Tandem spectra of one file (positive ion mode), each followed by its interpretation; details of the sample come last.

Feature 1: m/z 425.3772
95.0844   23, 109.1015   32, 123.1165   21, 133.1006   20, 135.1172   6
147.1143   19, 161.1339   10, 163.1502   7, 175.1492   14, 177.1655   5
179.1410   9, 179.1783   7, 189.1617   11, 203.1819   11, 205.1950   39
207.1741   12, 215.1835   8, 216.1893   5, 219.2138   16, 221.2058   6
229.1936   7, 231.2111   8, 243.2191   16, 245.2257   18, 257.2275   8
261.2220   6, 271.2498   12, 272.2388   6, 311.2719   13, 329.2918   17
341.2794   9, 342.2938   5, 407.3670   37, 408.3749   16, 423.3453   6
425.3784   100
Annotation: Ion formula C30H49O+; adduct and structure open. Class: Prenol lipids. Estimated probability 1.00. Retention 8.1 min.
Annotated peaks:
425.3784 = C30H49O+ (precursor)
408.3749 = C30H48+•
407.3670 = C30H47+ (H2O lost)
311.2719 = C23H35+
261.2220 = C18H29O+
245.2257 = C18H29+
231.2111 = C17H27+
207.1741 = C14H23O+
205.1950 = C15H25+
179.1783 = C13H23+
135.1172 = C10H15+
133.1006 = C10H13+
123.1165 = C9H15+
109.1015 = C8H13+
95.0844 = C7H11+
Candidates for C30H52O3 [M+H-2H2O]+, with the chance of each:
26% Protopanaxadiol, CC(C)=CCCC(C)(O)C1CCC2(C)C1C(O)CC1C3(C)CCC(O)C(C)(C)C3CCC12C
74% none of these

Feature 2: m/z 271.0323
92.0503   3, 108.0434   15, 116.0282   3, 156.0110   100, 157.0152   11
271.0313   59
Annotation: Neutral formula C9H10N4O2S2 ([M+H]+); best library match sulfamethizole, SMILES c1cc(S(=O)(=O)Nc2nnc(C)s2)ccc1N. Belongs to Benzene and substituted derivatives. Retention 2.1 min.
Annotated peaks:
271.0313 = C9H11N4O2S2+ (precursor)
156.0110 = C6H6NO2S+ (*S(=O)(=O)c1ccc(N)cc1)
116.0282 = C3H6N3S+
108.0434 = C6H6NO+

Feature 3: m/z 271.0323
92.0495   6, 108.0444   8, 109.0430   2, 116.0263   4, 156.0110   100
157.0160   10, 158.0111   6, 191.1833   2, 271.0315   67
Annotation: Putatively sulfamethizole (C9H10N4O2S2, [M+H]+): Cc1nnc(NS(=O)(=O)c2ccc(N)cc2)s1. Class: Benzenoids / Benzene and substituted derivatives. Retention 2.1 min.
Annotated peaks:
271.0315 = C9H11N4O2S2+ (precursor)
156.0110 = C6H6NO2S+ (*S(=O)(=O)c1ccc(N)cc1)
108.0444 = C6H6NO+
92.0495 = C6H6N+ (*c1ccc(N)cc1)
